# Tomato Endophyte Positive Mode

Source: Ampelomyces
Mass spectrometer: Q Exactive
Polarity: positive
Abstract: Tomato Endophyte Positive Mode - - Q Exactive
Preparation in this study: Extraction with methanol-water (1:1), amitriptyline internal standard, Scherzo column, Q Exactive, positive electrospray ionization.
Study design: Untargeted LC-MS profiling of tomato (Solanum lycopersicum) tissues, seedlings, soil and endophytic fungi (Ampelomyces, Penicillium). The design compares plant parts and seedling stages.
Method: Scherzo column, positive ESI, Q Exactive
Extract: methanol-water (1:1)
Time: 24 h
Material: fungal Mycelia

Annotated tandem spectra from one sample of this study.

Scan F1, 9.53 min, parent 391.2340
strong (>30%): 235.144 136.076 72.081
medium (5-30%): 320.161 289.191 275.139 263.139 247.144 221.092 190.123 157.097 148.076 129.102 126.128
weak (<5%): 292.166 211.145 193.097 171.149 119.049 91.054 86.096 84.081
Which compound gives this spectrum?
Composition C20H31N4O4+; not identified further. Class: Carboxylic acids and derivatives. Estimated probability 0.97.
Peaks:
- 72.081 C4H10N+
- 84.081 C5H10N+
- 119.049 C8H7O+
- 126.128 C8H16N+
- 129.102 C6H13N2O+
- 136.076 C8H10NO+
- 148.076 C9H10NO+
- 157.097 C7H13N2O2+
- 190.123 C12H16NO+
- 193.097 C10H13N2O2+
- 221.092 C11H13N2O3+
- 235.144 C13H19N2O2+
- 247.144 C14H19N2O2+
- 263.139 C14H19N2O3+
- 275.139 C15H19N2O3+
- 289.191 C17H25N2O2+
- 292.166 C15H22N3O3+ (loss of C5H9NO)
- 320.161 C16H22N3O4+ (loss of C4H9N)

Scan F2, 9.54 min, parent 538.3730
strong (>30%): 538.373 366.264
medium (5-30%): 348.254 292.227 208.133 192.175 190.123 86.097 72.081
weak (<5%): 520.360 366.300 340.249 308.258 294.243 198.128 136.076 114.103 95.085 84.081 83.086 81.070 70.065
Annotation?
Ion C30H52NO7+; neutral C30H51NO7, RDBE 6; structure open.
Peaks:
- 72.081 C4H10N+
- 81.070 C6H9+
- 83.086 C6H11+
- 84.081 C5H10N+
- 86.097 C5H12N+
- 136.076 C8H10NO+
- 190.123 C12H16NO+
- 192.175 C13H22N+
- 208.133 C12H18NO2+
- 292.227 C18H30NO2+
- 294.243 C18H32NO2+
- 308.258 C19H34NO2+
- 348.254 C21H34NO3+
- 366.264 C21H36NO4+
- 366.300 C22H40NO3+
- 538.373 precursor

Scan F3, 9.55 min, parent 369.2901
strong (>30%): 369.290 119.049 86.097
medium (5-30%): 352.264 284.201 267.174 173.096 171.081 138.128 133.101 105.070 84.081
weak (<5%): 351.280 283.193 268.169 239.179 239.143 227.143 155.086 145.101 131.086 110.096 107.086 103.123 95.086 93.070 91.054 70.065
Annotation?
Composition C24H37N2O+; not identified further. Estimated probability 0.96.
Peaks:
- 70.065 C4H8N+
- 84.081 C5H10N+
- 86.097 C5H12N+
- 91.054 C7H7+
- 93.070 C7H9+
- 95.086 C7H11+
- 103.123 C5H15N2+
- 105.070 C8H9+
- 107.086 C8H11+
- 110.096 C7H12N+
- 119.049 C8H7O+
- 131.086 C10H11+
- 133.101 C10H13+
- 138.128 C9H16N+
- 145.101 C11H13+
- 155.086 C12H11+
- 171.081 C12H11O+
- 173.096 C12H13O+
- 227.143 C16H19O+
- 239.143 C17H19O+
- 239.179 C18H23+
- 267.174 C19H23O+
- 268.169 C18H22NO+
- 284.201 C19H26NO+ (loss of C5H11N)
- 351.280 C24H35N2+ (loss of H2O)
- 352.264 C24H34NO+ (loss of NH3)
- 369.290 precursor

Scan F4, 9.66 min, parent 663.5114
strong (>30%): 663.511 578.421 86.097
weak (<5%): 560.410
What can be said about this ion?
No confident match or formula.

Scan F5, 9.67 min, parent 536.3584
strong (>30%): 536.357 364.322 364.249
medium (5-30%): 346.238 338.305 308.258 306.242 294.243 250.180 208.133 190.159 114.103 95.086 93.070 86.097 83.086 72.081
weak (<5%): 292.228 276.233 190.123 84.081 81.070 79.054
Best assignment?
Tentative composition C30H50NO7+. Estimated probability 0.80.
Peaks:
- 72.081 C4H10N+
- 81.070 C6H9+
- 83.086 C6H11+
- 84.081 C5H10N+
- 86.097 C5H12N+
- 93.070 C7H9+
- 95.086 C7H11+
- 190.159 C13H20N+
- 208.133 C12H18NO2+
- 250.180 C15H24NO2+
- 294.243 C18H32NO2+
- 306.242 C19H32NO2+
- 308.258 C19H34NO2+
- 338.305 C21H40NO2+
- 346.238 C21H32NO3+
- 364.249 C21H34NO4+
- 364.322 C23H42NO2+
- 536.357 precursor

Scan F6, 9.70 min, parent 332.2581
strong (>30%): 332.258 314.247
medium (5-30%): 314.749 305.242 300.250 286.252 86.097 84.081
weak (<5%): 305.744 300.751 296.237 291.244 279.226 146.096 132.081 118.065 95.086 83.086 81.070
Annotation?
Composition C21H34NO2+; not identified further. Estimated probability 0.99.
Peaks:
- 81.070 C6H9+
- 84.081 C5H10N+
- 86.097 C5H12N+
- 118.065 C8H8N+
- 132.081 C9H10N+
- 286.252 C20H32N+ (loss of CH2O2)
- 296.237 C21H30N+ (loss of 2 H2O)
- 314.247 C21H32NO+ (loss of H2O)
- 332.258 precursor

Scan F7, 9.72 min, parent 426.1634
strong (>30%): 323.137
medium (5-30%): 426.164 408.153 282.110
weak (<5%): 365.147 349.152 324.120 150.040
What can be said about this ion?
Ion C20H25N3NaO6+, likely [M+Na]+ of C20H25N3O6; structure open. Estimated probability 0.98.
Peaks:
- 150.040 C4H8NO5+
- 323.137 C17H20N2NaO3+
- 349.152 C19H22N2NaO3+ (loss of CH3NO3)
- 365.147 C19H22N2NaO4+ (loss of CH3NO2)
- 408.153 C20H23N3NaO5+ (loss of H2O)
- 426.164 precursor

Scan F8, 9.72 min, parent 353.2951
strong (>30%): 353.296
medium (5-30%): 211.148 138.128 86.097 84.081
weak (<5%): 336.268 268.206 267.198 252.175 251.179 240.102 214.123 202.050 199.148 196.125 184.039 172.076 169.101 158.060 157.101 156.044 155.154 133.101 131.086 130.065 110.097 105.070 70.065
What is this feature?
Composition C24H37N2+; not identified further. Estimated probability 0.90.
Peaks:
- 70.065 C4H8N+
- 84.081 C5H10N+
- 86.097 C5H12N+
- 105.070 C8H9+
- 110.097 C7H12N+
- 130.065 C9H8N+
- 131.086 C10H11+
- 133.101 C10H13+
- 138.128 C9H16N+
- 155.154 C9H19N2+
- 157.101 C12H13+
- 169.101 C13H13+
- 196.125 C15H16+•
- 199.148 C15H19+
- 211.148 C16H19+
- 251.179 C19H23+
- 252.175 C18H22N+
- 267.198 C19H25N+•
- 268.206 C19H26N+ (loss of C5H11N)
- 336.268 C24H34N+ (loss of NH3)
- 353.296 precursor

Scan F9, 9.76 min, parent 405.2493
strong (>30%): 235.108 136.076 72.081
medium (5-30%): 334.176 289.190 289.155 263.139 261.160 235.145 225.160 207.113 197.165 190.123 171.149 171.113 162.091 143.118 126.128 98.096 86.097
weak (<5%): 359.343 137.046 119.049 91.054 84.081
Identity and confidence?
Tentative composition C21H33N4O4+. Estimated probability 0.68.
Peaks:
- 72.081 C4H10N+
- 86.097 C5H12N+
- 98.096 C6H12N+
- 119.049 C8H7O+
- 126.128 C8H16N+
- 136.076 C8H10NO+
- 143.118 C7H15N2O+
- 162.091 C10H12NO+
- 171.113 C8H15N2O2+
- 171.149 C9H19N2O+
- 190.123 C12H16NO+
- 197.165 C11H21N2O+
- 207.113 C11H15N2O2+
- 225.160 C12H21N2O2+
- 235.108 C12H15N2O3+
- 235.145 C13H19N2O2+
- 261.160 C15H21N2O2+
- 263.139 C14H19N2O3+
- 289.155 C16H21N2O3+
- 289.190 C17H25N2O2+
- 334.176 C17H24N3O4+ (loss of C4H9N)

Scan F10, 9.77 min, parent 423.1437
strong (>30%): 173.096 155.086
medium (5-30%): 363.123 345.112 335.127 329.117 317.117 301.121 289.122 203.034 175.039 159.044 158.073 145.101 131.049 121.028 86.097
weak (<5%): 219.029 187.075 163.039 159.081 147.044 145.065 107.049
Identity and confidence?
Ion C24H23O7+, likely [M+H]+ of C24H22O7; structure open. Estimated probability 0.92.
Peaks:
- 121.028 C7H5O2+
- 131.049 C9H7O+
- 145.101 C11H13+
- 147.044 C9H7O2+
- 155.086 C12H11+
- 158.073 C11H10O+•
- 159.044 C10H7O2+
- 159.081 C11H11O+
- 163.039 C9H7O3+
- 173.096 C12H13O+
- 175.039 C10H7O3+
- 187.075 C12H11O2+
- 203.034 C11H7O4+
- 289.122 C20H17O2+
- 301.121 C21H17O2+
- 317.117 C21H17O3+
- 329.117 C22H17O3+ (loss of C2H6O4)
- 335.127 C21H19O4+ (loss of C3H4O3)
- 345.112 C22H17O4+ (loss of C2H6O3)
- 363.123 C22H19O5+ (loss of C2H4O2)
Candidates, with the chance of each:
- Aspernolide E, COC(=O)C1(Cc2ccc3c(c2)C=CC(C)(C)O3)OC(=O)C(O)=C1c1ccc(O)cc1 as [M+H]+ (0.14)
- Butyrolactone III, COC(=O)C1(Cc2ccc(O)c(CC3OC3(C)C)c2)OC(=O)C(O)=C1c1ccc(O)cc1 as [M+H-H2O]+ (0.04)
- something else (0.82)

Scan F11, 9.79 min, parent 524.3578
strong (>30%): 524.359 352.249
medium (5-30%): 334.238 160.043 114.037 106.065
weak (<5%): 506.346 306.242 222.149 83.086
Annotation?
Ion C29H50NO7+; neutral C29H49NO7, RDBE 6; structure open.
Peaks:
- 83.086 C6H11+
- 106.065 C7H8N+
- 306.242 C19H32NO2+
- 334.238 C20H32NO3+
- 352.249 C20H34NO4+
- 506.346 C29H48NO6+ (loss of H2O)
- 524.359 precursor

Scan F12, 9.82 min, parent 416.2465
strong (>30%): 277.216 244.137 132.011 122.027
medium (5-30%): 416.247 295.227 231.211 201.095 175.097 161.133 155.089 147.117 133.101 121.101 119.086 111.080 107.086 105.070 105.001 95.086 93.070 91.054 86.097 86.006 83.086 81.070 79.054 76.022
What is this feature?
Ion C21H38NO5S+, likely [M+H]+ of C21H37NO5S; structure open. Estimated probability 0.91.
Peaks:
- 76.022 C2H6NS+
- 79.054 C6H7+
- 81.070 C6H9+
- 83.086 C6H11+
- 86.006 C3H4NS+
- 86.097 C5H12N+
- 91.054 C7H7+
- 93.070 C7H9+
- 95.086 C7H11+
- 105.001 C3H5O2S+
- 105.070 C8H9+
- 107.086 C8H11+
- 111.080 C7H11O+
- 119.086 C9H11+
- 121.101 C9H13+
- 122.027 C3H8NO2S+
- 132.011 C4H6NO2S+
- 133.101 C10H13+
- 147.117 C11H15+
- 155.089 C9H15S+
- 161.133 C12H17+
- 175.097 C8H15O4+
- 201.095 C10H17O2S+
- 231.211 C17H27+
- 244.137 C12H22NO2S+
- 277.216 C18H29O2+
- 295.227 C18H31O3+
- 416.247 precursor
